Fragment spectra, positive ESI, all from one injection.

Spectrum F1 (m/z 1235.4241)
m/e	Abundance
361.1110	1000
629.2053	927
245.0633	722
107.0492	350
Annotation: No annotation. Observed at 127 s.

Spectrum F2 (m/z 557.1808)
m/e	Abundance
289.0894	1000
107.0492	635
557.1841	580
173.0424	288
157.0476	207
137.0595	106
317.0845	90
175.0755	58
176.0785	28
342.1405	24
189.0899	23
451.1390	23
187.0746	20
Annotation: Not annotated. Observed at 104 s.

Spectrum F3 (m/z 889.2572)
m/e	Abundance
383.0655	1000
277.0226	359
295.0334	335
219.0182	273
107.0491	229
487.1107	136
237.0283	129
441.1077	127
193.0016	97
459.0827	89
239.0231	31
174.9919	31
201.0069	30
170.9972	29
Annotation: No confident match or formula. Observed at 98 s.

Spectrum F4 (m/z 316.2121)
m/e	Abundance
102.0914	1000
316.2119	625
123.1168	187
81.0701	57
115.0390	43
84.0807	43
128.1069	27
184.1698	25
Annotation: Likely formula C16H29NO5 ([M+H]+, ion C16H30NO5+). Observed at 110 s.
Fragment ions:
  81.0701 = C6H9+
  84.0807 = C5H10N+
  102.0914 = C5H12NO+
  115.0390 = C5H7O3+
  123.1168 = C9H15+
  316.2119 = C16H30NO5+ (precursor)
Possible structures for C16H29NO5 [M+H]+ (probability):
  COC(=O)CCC(=O)OCCN1C(C)(C)CC(O)CC1(C)C (11%)
  CC1(C)CC(OC(=O)CCCC(=O)O)CC(C)(C)N1CCO (in silico) (3%)
  COC(=O)CCC(=O)OC1CC(C)(C)N(CCO)C(C)(C)C1 (in silico) (3%)
  not listed (83%)

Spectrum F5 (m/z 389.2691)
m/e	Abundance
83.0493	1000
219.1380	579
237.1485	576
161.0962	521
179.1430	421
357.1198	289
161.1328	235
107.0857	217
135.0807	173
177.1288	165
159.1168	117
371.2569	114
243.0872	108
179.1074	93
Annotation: The ion is C24H37O4+. Observed at 165 s.
Fragment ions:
  83.0493 = C5H7O+
  107.0857 = C8H11+
  135.0807 = C9H11O+
  159.1168 = C12H15+
  161.0962 = C11H13O+
  161.1328 = C12H17+
  179.1074 = C11H15O2+
  179.1430 = C12H19O+
  219.1380 = C14H19O2+
  237.1485 = C14H21O3+
  371.2569 = C24H35O3+

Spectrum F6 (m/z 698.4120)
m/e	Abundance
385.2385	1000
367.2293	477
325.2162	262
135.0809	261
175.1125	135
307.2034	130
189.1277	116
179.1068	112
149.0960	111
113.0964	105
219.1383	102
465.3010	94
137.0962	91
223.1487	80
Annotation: The ion is C36H60NO12+. Class: Steroids and steroid derivatives. Observed at 160 s.
Fragment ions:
  113.0964 = C7H13O+
  135.0809 = C9H11O+
  137.0962 = C9H13O+
  149.0960 = C10H13O+
  175.1125 = C12H15O+
  179.1068 = C11H15O2+
  189.1277 = C13H17O+
  219.1383 = C14H19O2+
  223.1487 = C17H19+
  325.2162 = C22H29O2+
  367.2293 = C27H29N+•
  385.2385 = C24H33O4+

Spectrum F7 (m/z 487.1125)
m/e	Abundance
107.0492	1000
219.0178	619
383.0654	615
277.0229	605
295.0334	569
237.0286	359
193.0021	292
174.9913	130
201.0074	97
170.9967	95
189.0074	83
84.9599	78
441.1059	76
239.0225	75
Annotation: Not annotated. Observed at 99 s.

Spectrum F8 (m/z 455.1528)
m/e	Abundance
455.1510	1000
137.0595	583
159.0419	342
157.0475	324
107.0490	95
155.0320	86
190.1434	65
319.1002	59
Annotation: Likely formula C19H28O11 ([M+Na]+, ion C19H28NaO11+). Observed at 108 s.
Fragment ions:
  107.0490 = C7H7O+
  137.0595 = C8H9O2+
  155.0320 = C5H8NaO4+
  157.0475 = C5H10NaO4+
  159.0419 = C8H8NaO2+
  319.1002 = C11H20NaO9+
  455.1510 = C19H28NaO11+ (precursor)

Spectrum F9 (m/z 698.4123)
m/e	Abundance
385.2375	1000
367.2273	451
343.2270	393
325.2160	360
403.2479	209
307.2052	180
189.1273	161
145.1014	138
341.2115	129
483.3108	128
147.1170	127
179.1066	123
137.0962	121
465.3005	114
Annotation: Likely formula C36H56O12 ([M+NH4]+, ion C36H60NO12+). Class: Steroids and steroid derivatives. Observed at 184 s.
Fragment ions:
  137.0962 = C9H13O+
  145.1014 = C11H13+
  147.1170 = C11H15+
  179.1066 = C11H15O2+
  189.1273 = C13H17O+
  307.2052 = C22H27O+
  325.2160 = C22H29O2+
  341.2115 = C22H29O3+
  343.2270 = C22H31O3+
  367.2273 = C24H31O3+
  385.2375 = C24H33O4+
  403.2479 = C24H35O5+
Possible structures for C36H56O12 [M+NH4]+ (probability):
  CC(C)(O)C=CC(O)C(C)(O)C1C(O)CC2(C)C3CC=C4C(CC(OC5OC(CO)C(O)C(O)C5O)C(=O)C4(C)C)C3(C)C(=O)CC12C (in silico) (11%)
  CC1(C)C(=O)C(OC2OC(CO)C(O)C(O)C2O)CC2C1=CCC1C2(C)C(=O)CC2(C)C(C3(C)OC(C(C)(C)O)CC3O)C(O)CC12C (6%)
  CC(=CC1CC(C)(O)C2C(CC3(C)C4C(O)C=C5C(CC(OC6OC(CO)C(O)C(O)C6O)C(O)C5(C)C)C4(C)C(=O)CC23C)O1)CO (4%)
  not listed (79%)

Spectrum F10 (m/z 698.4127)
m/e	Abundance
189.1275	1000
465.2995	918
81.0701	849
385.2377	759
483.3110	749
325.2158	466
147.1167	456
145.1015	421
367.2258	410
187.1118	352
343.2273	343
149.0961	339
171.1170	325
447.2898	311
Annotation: Likely formula C36H56O12 ([M+NH4]+, ion C36H60NO12+). Class: Steroids and steroid derivatives. Observed at 178 s.
Fragment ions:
  81.0701 = C6H9+
  145.1015 = C11H13+
  147.1167 = C11H15+
  149.0961 = C10H13O+
  171.1170 = C13H15+
  187.1118 = C13H15O+
  189.1275 = C13H17O+
  325.2158 = C22H29O2+
  343.2273 = C22H31O3+
  367.2258 = C24H31O3+
  385.2377 = C24H33O4+
Possible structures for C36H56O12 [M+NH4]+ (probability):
  CC(=CC1CC(C)(O)C2C(CC3(C)C4C(O)C=C5C(CC(OC6OC(CO)C(O)C(O)C6O)C(O)C5(C)C)C4(C)C(=O)CC23C)O1)CO (7%)
  CC(C)(O)C=CC(O)C(C)(O)C1C(O)CC2(C)C3CC=C4C(CC(OC5OC(CO)C(O)C(O)C5O)C(=O)C4(C)C)C3(C)C(=O)CC12C (in silico) (6%)
  not listed (87%)

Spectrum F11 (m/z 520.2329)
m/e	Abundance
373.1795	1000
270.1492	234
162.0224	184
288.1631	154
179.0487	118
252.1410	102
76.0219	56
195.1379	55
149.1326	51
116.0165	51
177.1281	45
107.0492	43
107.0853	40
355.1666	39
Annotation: Likely formula C22H37N3O9S ([M+H]+, ion C22H38N3O9S+). Class: Carboxylic acids and derivatives. Observed at 167 s.
Fragment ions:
  76.0219 = C2H6NS+
  107.0492 = C7H7O+
  116.0165 = C4H6NOS+
  149.1326 = C11H17+
  162.0224 = C5H8NO3S+
  177.1281 = C12H17O+
  195.1379 = C12H19O2+
  252.1410 = C14H22NOS+
  288.1631 = C14H26NO3S+
  373.1795 = C17H29N2O5S+

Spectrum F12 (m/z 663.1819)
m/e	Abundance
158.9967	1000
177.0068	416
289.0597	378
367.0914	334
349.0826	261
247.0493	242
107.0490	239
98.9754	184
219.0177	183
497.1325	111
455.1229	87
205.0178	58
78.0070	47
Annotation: Not annotated. Observed at 111 s.

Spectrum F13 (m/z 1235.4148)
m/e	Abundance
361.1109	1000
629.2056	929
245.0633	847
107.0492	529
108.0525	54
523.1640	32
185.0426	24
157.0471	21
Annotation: Not annotated. Observed at 125 s.

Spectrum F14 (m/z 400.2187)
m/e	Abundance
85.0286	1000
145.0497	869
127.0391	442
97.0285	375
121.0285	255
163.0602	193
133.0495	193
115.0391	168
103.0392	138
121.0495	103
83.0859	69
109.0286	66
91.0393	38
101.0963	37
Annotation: Likely formula C16H30O10 ([M+NH4]+, ion C16H34NO10+). Class: Fatty Acyls. Observed at 115 s.
Fragment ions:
  83.0859 = C6H11+
  85.0286 = C4H5O2+
  97.0285 = C5H5O2+
  103.0392 = C4H7O3+
  109.0286 = C6H5O2+
  115.0391 = C5H7O3+
  121.0285 = C7H5O2+
  121.0495 = C4H9O4+
  127.0391 = C6H7O3+
  133.0495 = C5H9O4+
  145.0497 = C6H9O4+
  163.0602 = C6H11O5+
Possible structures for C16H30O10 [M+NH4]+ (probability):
  CC(C)CCOC1OC(COC2OCC(O)C(O)C2O)C(O)C(O)C1O (13%)
  CCCCCOC1OC(COC2OCC(O)C(O)C2O)C(O)C(O)C1O (in silico) (7%)
  not listed (80%)

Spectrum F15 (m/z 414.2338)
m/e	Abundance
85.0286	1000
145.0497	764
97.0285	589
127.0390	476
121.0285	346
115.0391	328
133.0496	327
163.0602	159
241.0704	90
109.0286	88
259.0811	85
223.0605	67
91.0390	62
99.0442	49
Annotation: Likely formula C17H32O10 ([M+NH4]+, ion C17H36NO10+). Class: Fatty Acyls. Observed at 142 s.
Fragment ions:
  85.0286 = C4H5O2+
  91.0390 = C3H7O3+
  97.0285 = C5H5O2+
  99.0442 = C5H7O2+
  109.0286 = C6H5O2+
  115.0391 = C5H7O3+
  121.0285 = C7H5O2+
  127.0390 = C6H7O3+
  133.0496 = C5H9O4+
  145.0497 = C6H9O4+
  163.0602 = C6H11O5+
  223.0605 = C11H11O5+
Possible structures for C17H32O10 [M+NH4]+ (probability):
  hexyl 6-O-pentopyranosylhexopyranoside, CCCCCCOC1OC(COC2OCC(O)C(O)C2O)C(O)C(O)C1O (42%)
  1-Hexanol arabinosylglucoside, CCCCCCOC1OC(COC2OC(CO)C(O)C2O)C(O)C(O)C1O (9%)
  not listed (49%)

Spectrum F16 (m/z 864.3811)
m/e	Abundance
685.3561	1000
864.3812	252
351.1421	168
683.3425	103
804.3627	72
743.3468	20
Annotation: Unknown. Observed at 181 s.

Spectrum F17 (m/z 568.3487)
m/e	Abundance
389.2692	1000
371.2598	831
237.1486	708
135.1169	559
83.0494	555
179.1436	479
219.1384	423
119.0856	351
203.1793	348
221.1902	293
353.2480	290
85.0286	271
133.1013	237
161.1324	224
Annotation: Likely formula C30H46O9 ([M+NH4]+, ion C30H50NO9+). Observed at 163 s.
Fragment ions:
  83.0494 = C5H7O+
  85.0286 = C4H5O2+
  119.0856 = C9H11+
  133.1013 = C10H13+
  135.1169 = C10H15+
  161.1324 = C12H17+
  179.1436 = C12H19O+
  203.1793 = C15H23+
  219.1384 = C14H19O2+
  221.1902 = C15H25O+
  237.1486 = C14H21O3+
  371.2598 = C24H35O3+
  389.2692 = C24H37O4+

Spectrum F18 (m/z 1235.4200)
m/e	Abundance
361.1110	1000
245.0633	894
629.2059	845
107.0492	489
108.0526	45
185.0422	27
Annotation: No annotation. Observed at 126 s.

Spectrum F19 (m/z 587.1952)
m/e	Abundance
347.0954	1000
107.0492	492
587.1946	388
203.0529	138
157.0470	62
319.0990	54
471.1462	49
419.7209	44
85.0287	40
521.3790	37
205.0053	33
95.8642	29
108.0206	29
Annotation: Likely formula C24H36O15 ([M+Na]+, ion C24H36NaO15+). Class: Organooxygen compounds. Observed at 105 s.
Fragment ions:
  107.0492 = C7H7O+
  157.0470 = C5H10NaO4+
  203.0529 = C6H12NaO6+
  319.0990 = C11H20NaO9+
  347.0954 = C12H20NaO10+
  471.1462 = C19H28NaO12+
  587.1946 = C24H36NaO15+ (precursor)

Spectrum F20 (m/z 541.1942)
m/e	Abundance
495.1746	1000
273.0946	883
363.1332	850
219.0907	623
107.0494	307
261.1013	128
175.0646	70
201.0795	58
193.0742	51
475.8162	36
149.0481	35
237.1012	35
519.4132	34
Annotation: Unknown. Observed at 129 s.

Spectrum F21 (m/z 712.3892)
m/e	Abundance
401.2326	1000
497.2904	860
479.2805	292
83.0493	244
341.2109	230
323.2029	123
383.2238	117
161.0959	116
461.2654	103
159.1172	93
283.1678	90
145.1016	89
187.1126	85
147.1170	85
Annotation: Likely formula C36H54O13 ([M+NH4]+, ion C36H58NO13+). Class: Steroids and steroid derivatives. Observed at 170 s.
Fragment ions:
  83.0493 = C5H7O+
  145.1016 = C11H13+
  147.1170 = C11H15+
  159.1172 = C12H15+
  161.0959 = C11H13O+
  187.1126 = C13H15O+
  341.2109 = C22H29O3+
  383.2238 = C27H29NO+•
  401.2326 = C24H33O5+

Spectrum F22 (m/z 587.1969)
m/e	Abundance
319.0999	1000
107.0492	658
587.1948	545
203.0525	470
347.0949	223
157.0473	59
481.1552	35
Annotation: Likely formula C24H36O15 ([M+Na]+, ion C24H36NaO15+). Class: Fatty Acyls. Observed at 99 s.
Fragment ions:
  107.0492 = C7H7O+
  157.0473 = C5H10NaO4+
  203.0525 = C6H12NaO6+
  319.0999 = C11H20NaO9+
  347.0949 = C12H20NaO10+
  587.1948 = C24H36NaO15+ (precursor)
Possible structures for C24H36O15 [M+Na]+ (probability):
  CC(C)(OC1OC(CO)C(O)C(O)C1O)C(O)C(=O)OCc1ccc(OC2OC(CO)C(O)C(O)C2O)cc1 (45%)
  CC(C)(O)C(OC1OC(CO)C(O)C(O)C1O)C(=O)OCc1ccc(OC2OC(CO)C(O)C(O)C2O)cc1 (in silico) (3%)
  not listed (52%)

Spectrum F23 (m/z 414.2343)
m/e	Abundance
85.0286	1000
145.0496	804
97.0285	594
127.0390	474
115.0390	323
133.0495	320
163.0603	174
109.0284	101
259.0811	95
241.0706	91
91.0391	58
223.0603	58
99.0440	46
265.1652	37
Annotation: Likely formula C17H32O10 ([M+NH4]+, ion C17H36NO10+). Class: Fatty Acyls. Observed at 148 s.
Fragment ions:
  85.0286 = C4H5O2+
  91.0391 = C3H7O3+
  97.0285 = C5H5O2+
  99.0440 = C5H7O2+
  109.0284 = C6H5O2+
  115.0390 = C5H7O3+
  127.0390 = C6H7O3+
  133.0495 = C5H9O4+
  145.0496 = C6H9O4+
  163.0603 = C6H11O5+
  223.0603 = C11H11O5+
Possible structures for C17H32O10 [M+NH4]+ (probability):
  hexyl 6-O-pentopyranosylhexopyranoside, CCCCCCOC1OC(COC2OCC(O)C(O)C2O)C(O)C(O)C1O (42%)
  1-Hexanol arabinosylglucoside, CCCCCCOC1OC(COC2OC(CO)C(O)C2O)C(O)C(O)C1O (9%)
  not listed (49%)

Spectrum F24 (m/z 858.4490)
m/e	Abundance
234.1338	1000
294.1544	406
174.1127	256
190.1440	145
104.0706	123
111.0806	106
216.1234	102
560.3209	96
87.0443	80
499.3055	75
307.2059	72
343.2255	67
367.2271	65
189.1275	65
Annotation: The ion is C42H68NO17+. Class: Steroids and steroid derivatives. Observed at 176 s.
Fragment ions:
  87.0443 = C4H7O2+
  104.0706 = C4H10NO2+
  111.0806 = C7H11O+
  174.1127 = C8H16NO3+
  189.1275 = C13H17O+
  190.1440 = C9H20NO3+
  216.1234 = C10H18NO4+
  234.1338 = C10H20NO5+
  294.1544 = C12H24NO7+
  307.2059 = C22H27O+
  367.2271 = C24H31O3+
  499.3055 = C30H43O6+
  560.3209 = C31H46NO8+

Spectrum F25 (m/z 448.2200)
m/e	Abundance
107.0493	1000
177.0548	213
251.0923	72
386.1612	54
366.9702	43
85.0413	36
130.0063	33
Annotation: No confident match or formula. Observed at 116 s.

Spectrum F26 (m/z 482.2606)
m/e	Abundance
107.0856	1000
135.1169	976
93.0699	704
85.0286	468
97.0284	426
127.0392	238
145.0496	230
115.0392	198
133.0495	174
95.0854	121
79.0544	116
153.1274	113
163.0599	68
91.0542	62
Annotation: Likely formula C21H36O11 ([M+NH4]+, ion C21H40NO11+). Class: Prenol lipids. Observed at 134 s.
Fragment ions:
  79.0544 = C6H7+
  85.0286 = C4H5O2+
  91.0542 = C7H7+
  93.0699 = C7H9+
  95.0854 = C7H11+
  97.0284 = C5H5O2+
  107.0856 = C8H11+
  115.0392 = C5H7O3+
  127.0392 = C6H7O3+
  133.0495 = C5H9O4+
  135.1169 = C10H15+
  145.0496 = C6H9O4+
  153.1274 = C10H17O+
  163.0599 = C6H11O5+

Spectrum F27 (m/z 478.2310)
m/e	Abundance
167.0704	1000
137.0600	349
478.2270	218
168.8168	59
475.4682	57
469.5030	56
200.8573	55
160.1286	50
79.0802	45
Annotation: Unknown. Observed at 104 s.

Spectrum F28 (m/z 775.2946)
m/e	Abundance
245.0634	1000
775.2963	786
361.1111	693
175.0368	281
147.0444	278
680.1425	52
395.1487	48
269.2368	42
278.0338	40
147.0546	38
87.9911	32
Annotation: No annotation. Observed at 178 s.

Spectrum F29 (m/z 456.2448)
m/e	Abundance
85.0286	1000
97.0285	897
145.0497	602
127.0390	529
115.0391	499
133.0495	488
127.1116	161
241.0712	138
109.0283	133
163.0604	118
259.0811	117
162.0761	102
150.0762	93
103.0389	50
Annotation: Likely formula C19H34O11 ([M+NH4]+, ion C19H38NO11+). Observed at 179 s.
Fragment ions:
  85.0286 = C4H5O2+
  97.0285 = C5H5O2+
  103.0389 = C4H7O3+
  109.0283 = C6H5O2+
  115.0391 = C5H7O3+
  127.0390 = C6H7O3+
  127.1116 = C8H15O+
  133.0495 = C5H9O4+
  145.0497 = C6H9O4+
  150.0762 = C5H12NO4+
  162.0761 = C6H12NO4+
  163.0604 = C6H11O5+
  241.0712 = C11H13O6+

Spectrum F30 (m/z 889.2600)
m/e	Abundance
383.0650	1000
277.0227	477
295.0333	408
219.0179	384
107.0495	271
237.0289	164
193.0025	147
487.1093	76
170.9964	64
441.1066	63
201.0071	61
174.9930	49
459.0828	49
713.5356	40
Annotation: Unknown. Observed at 98 s.

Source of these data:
Species: Cucumis melo
MS platform: Q Exactive
Treatment: uninoculated control
Time: 5 days
Material: root, start section
Project: bacterized roots
Repository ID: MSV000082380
